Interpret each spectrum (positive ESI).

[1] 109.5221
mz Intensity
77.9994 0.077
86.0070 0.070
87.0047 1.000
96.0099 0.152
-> No annotation. Retention 8.2 min.

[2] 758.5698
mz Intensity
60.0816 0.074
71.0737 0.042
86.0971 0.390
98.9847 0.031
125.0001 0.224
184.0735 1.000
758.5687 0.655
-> Fragment formulas: 184.0735 C5H15NO4P+, 86.0971 C5H12N+. Level 3: PC 34:2 | C42H80NO8P | [M+H]+. Only the total of carbons and double bonds is known. Retention 8.2 min.

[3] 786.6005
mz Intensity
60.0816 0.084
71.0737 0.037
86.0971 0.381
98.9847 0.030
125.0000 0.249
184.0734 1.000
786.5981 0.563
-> Peaks explained: 184.0734 C5H15NO4P+, 125.0000 C2H6O4P+, 86.0971 C5H12N+. [M+H]+ of PC 36:2, C44H84NO8P (rule-based lipid annotation). Retention 8.5 min.

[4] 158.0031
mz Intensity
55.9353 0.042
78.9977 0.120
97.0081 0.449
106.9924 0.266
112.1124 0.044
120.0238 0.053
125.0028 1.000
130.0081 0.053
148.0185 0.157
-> No confident match or formula. Retention 8.3 min.

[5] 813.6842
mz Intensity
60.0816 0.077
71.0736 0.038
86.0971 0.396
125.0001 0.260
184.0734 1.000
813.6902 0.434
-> Assigned ions: 184.0734 C5H15NO4P+, 125.0001 C2H6O4P+, 86.0971 C5H12N+, 60.0816 C3H10N+. Lipid: SM 42:2;O2 (C47H93N2O6P, [M+H]+). Retention 8.5 min.

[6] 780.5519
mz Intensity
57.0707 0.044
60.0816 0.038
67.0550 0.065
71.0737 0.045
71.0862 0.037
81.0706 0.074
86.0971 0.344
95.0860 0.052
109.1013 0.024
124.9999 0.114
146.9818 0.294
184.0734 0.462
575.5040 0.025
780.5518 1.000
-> Ion formula C42H80NNaO8P+; adduct and structure open. Likely class: Glycerophospholipids. Another ion of the same compound would help confirm this. Retention 8.4 min.

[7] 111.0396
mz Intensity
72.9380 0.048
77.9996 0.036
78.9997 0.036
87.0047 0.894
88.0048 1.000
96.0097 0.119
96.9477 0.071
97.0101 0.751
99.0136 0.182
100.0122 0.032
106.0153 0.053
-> No annotation. Retention 8.3 min.

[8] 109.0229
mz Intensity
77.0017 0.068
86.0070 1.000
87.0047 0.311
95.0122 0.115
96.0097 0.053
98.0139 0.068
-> No annotation. Retention 8.2 min.

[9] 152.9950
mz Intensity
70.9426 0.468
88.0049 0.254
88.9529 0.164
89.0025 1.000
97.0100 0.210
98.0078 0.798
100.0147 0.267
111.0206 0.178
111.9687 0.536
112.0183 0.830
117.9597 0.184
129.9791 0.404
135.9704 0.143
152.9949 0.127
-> Unassigned. Retention 8.5 min.

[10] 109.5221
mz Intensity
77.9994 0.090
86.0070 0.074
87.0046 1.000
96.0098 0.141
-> Unassigned. Retention 8.2 min.

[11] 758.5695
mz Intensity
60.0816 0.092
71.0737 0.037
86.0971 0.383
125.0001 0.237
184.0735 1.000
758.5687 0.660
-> Fragment formulas: 184.0735 C5H15NO4P+, 125.0001 C2H6O4P+, 86.0971 C5H12N+. phosphatidylcholine; PC 34:2; C42H80NO8P; [M+H]+. Retention 8.4 min.

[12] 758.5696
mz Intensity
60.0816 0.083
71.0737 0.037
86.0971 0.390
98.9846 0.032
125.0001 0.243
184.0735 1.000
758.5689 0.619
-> Peaks explained: 184.0735 C5H15NO4P+, 86.0971 C5H12N+. [M+H]+ of PC 34:2, C42H80NO8P (rule-based lipid annotation). Only the total of carbons and double bonds is known. Retention 8.5 min.

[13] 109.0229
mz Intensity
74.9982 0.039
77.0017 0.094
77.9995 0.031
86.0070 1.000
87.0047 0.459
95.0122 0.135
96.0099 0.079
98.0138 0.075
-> No annotation. Retention 8.3 min.

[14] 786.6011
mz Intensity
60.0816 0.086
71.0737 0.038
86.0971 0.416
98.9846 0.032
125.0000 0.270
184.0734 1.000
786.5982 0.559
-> Fragments: 184.0734 C5H15NO4P+, 125.0000 C2H6O4P+, 86.0971 C5H12N+, 60.0816 C3H10N+. Fragments are those of a phosphatidylcholine. Mass fits PC 36:2, C44H84NO8P, as [M+H]+. Retention 8.2 min.

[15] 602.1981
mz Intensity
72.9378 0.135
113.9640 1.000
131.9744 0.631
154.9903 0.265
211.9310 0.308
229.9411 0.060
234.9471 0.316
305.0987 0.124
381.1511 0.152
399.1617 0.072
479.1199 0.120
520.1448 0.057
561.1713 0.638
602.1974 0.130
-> No annotation. Retention 8.5 min.

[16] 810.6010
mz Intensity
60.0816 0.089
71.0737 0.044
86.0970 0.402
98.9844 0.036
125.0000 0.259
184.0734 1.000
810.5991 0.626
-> [M+H]+ of PC 38:4, C46H84NO8P (rule-based lipid annotation). Retention 8.5 min.

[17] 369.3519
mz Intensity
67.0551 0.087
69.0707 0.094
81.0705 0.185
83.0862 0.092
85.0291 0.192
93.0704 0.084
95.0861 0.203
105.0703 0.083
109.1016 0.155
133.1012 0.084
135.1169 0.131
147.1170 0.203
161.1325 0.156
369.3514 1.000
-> Assigned ions: 147.1170 C11H15+, 95.0861 C7H11+. Ion formula C27H45+; adduct and structure open. Likely class: Steroids and steroid derivatives. Retention 8.1 min.
Structure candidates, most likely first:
Cholestan-3-One, CC(C)CCCC(C)C1CCC2C3CCC4CC(=O)CCC4(C)C3CCC12C as [M+H-H2O]+ (18%)
5-beta-cholestan-3-beta,6-beta-diol, CC(C)CCCC(C)C1CCC2C3CC(O)C4CC(O)CCC4(C)C3CCC12C as [M+H-2H2O]+ (7%)
5beta-cholestane-3alpha,7alpha-diol, CC(C)CCCC(C)C1CCC2C3C(O)CC4CC(O)CCC4(C)C3CCC12C as [M+H-2H2O]+ (6%)
5alpha-Hydroxycholesterol, CC(C)CCCC(C)C1CCC2C3CCC4(O)CC(O)CCC4(C)C3CCC12C as [M+H-2H2O]+ (6%)
CC(C)CCCC(C)C1CCC2C3CCC4CC(O)CC(O)C4(C)C3CCC12C as [M+H-2H2O]+ (5%)
other (58%)

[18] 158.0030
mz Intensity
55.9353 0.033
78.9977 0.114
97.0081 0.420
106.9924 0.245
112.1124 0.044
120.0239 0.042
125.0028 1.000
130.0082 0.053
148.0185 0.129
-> Unknown. Retention 8.4 min.

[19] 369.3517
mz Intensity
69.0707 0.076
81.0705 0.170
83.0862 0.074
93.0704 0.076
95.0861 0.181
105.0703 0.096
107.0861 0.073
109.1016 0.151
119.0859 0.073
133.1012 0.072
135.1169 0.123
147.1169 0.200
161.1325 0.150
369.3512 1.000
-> Fragments: 147.1169 C11H15+, 95.0861 C7H11+, 81.0705 C6H9+. Ion formula C27H45+; adduct and structure open. Likely class: Steroids and steroid derivatives. Retention 8.2 min.
Structure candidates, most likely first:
Cholestan-3-One, CC(C)CCCC(C)C1CCC2C3CCC4CC(=O)CCC4(C)C3CCC12C as [M+H-H2O]+ (18%)
5-beta-cholestan-3-beta,6-beta-diol, CC(C)CCCC(C)C1CCC2C3CC(O)C4CC(O)CCC4(C)C3CCC12C as [M+H-2H2O]+ (7%)
5beta-cholestane-3alpha,7alpha-diol, CC(C)CCCC(C)C1CCC2C3C(O)CC4CC(O)CCC4(C)C3CCC12C as [M+H-2H2O]+ (6%)
5alpha-Hydroxycholesterol, CC(C)CCCC(C)C1CCC2C3CCC4(O)CC(O)CCC4(C)C3CCC12C as [M+H-2H2O]+ (6%)
CC(C)CCCC(C)C1CCC2C3CCC4CC(O)CC(O)C4(C)C3CCC12C as [M+H-2H2O]+ (5%)
other (58%)

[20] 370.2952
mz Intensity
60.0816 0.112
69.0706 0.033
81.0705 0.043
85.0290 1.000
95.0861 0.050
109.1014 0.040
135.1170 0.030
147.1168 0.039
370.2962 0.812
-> Peaks explained: 95.0861 C7H11+, 85.0290 C4H5O2+, 60.0816 C3H10N+. acylcarnitine; CAR 14:1; C21H39NO4; [M+H]+. Retention 8.3 min.

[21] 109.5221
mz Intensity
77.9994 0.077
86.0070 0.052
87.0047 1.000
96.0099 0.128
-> No annotation. Retention 8.4 min.

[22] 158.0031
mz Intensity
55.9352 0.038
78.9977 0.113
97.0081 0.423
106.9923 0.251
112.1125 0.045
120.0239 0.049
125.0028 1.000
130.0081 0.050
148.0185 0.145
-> No confident match or formula. Retention 8.2 min.

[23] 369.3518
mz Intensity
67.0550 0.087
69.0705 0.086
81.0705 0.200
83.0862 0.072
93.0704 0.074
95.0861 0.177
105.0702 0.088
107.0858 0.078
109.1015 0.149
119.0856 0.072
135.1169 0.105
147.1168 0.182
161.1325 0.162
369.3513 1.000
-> Ion formula C27H45+; adduct and structure open. Likely class: Steroids and steroid derivatives. Retention 8.4 min.
Structure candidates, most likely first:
Cholestan-3-One, CC(C)CCCC(C)C1CCC2C3CCC4CC(=O)CCC4(C)C3CCC12C as [M+H-H2O]+ (18%)
5-beta-cholestan-3-beta,6-beta-diol, CC(C)CCCC(C)C1CCC2C3CC(O)C4CC(O)CCC4(C)C3CCC12C as [M+H-2H2O]+ (7%)
5beta-cholestane-3alpha,7alpha-diol, CC(C)CCCC(C)C1CCC2C3C(O)CC4CC(O)CCC4(C)C3CCC12C as [M+H-2H2O]+ (6%)
5alpha-Hydroxycholesterol, CC(C)CCCC(C)C1CCC2C3CCC4(O)CC(O)CCC4(C)C3CCC12C as [M+H-2H2O]+ (6%)
CC(C)CCCC(C)C1CCC2C3CCC4CC(O)CC(O)C4(C)C3CCC12C as [M+H-2H2O]+ (5%)
other (58%)

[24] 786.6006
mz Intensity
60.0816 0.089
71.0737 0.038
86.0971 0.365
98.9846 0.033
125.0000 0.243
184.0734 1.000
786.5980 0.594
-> Peaks explained: 184.0734 C5H15NO4P+, 86.0971 C5H12N+. PC 36:2, C44H84NO8P, [M+H]+; phosphatidylcholine by its class-specific fragments. Retention 8.3 min.

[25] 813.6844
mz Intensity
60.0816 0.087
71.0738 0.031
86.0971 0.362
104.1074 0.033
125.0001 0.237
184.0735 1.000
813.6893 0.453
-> Fragment formulas: 184.0735 C5H15NO4P+, 86.0971 C5H12N+. [M+H]+ of SM 42:2;O2, C47H93N2O6P (rule-based lipid annotation). Retention 8.3 min.

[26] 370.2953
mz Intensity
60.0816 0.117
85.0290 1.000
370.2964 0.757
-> Assigned ions: 85.0290 C4H5O2+, 60.0816 C3H10N+. Fragments are those of a acylcarnitine. Mass fits CAR 14:1, C21H39NO4, as [M+H]+. Retention 8.5 min.

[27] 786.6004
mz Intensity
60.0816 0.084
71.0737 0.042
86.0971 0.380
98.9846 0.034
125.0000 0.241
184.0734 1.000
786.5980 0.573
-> Main product ions: 184.0734 C5H15NO4P+, 125.0000 C2H6O4P+, 86.0971 C5H12N+, 60.0816 C3H10N+. phosphatidylcholine; PC 36:2; C44H84NO8P; [M+H]+. Retention 8.4 min.

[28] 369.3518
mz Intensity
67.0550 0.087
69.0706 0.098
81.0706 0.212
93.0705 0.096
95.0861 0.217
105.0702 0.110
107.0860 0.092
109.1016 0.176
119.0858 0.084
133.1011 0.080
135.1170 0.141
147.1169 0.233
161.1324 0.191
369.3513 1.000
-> Ion formula C27H45+; adduct and structure open. Likely class: Steroids and steroid derivatives. Retention 8.3 min.

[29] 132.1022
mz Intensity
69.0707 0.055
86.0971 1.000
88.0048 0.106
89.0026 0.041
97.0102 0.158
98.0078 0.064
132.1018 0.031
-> Main product ions: 86.0971 C5H12N+, 69.0707 C5H9+. Likely formula C6H13NO2 ([M+H]+, ion C6H14NO2+). Likely class: Carboxylic acids and derivatives. Retention 8.1 min.
Structure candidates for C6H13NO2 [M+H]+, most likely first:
Leucine, CC(C)CC(N)C(=O)O (13%)
Isoleucine, CCC(C)C(N)C(=O)O (6%)
Norleucine, CCCCC(N)C(=O)O (4%)
other (77%)

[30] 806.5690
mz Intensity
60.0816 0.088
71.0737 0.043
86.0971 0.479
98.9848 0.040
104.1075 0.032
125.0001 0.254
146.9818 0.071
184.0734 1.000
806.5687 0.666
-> Peaks explained: 184.0734 C5H15NO4P+, 86.0971 C5H12N+. Lipid PC 38:6 (C46H80NO8P, [M+H]+); chains and positions are not fixed. Retention 8.4 min.

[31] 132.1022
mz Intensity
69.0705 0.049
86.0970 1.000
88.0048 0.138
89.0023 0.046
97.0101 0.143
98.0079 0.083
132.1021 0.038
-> Assigned ions: 86.0970 C5H12N+, 69.0705 C5H9+. Likely formula C6H13NO2 ([M+H]+, ion C6H14NO2+). Likely class: Carboxylic acids and derivatives. Retention 8.2 min.
Structure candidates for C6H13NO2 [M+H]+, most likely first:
Leucine, CC(C)CC(N)C(=O)O (13%)
Isoleucine, CCC(C)C(N)C(=O)O (6%)
Norleucine, CCCCC(N)C(=O)O (4%)
other (77%)

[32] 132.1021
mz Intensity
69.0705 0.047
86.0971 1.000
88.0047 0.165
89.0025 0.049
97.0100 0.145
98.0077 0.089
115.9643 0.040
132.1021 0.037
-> Fragments: 86.0971 C5H12N+, 69.0705 C5H9+. Likely formula C6H13NO2 ([M+H]+, ion C6H14NO2+). Likely class: Carboxylic acids and derivatives. Retention 8.3 min.
Structure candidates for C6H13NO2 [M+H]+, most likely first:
Leucine, CC(C)CC(N)C(=O)O (13%)
Isoleucine, CCC(C)C(N)C(=O)O (6%)
Norleucine, CCCCC(N)C(=O)O (4%)
other (77%)

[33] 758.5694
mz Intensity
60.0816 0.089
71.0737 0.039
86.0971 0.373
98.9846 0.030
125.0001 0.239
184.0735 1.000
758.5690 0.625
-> Fragment formulas: 184.0735 C5H15NO4P+, 125.0001 C2H6O4P+, 86.0971 C5H12N+. Lipid: PC 34:2 (C42H80NO8P, [M+H]+). Sum composition; the individual chains are not resolved. Retention 8.3 min.

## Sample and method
Species: Homo sapiens
Study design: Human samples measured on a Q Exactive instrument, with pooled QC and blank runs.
This injection: method: Q Exactive
Data set: data grenoble-08-06-2020-blabla
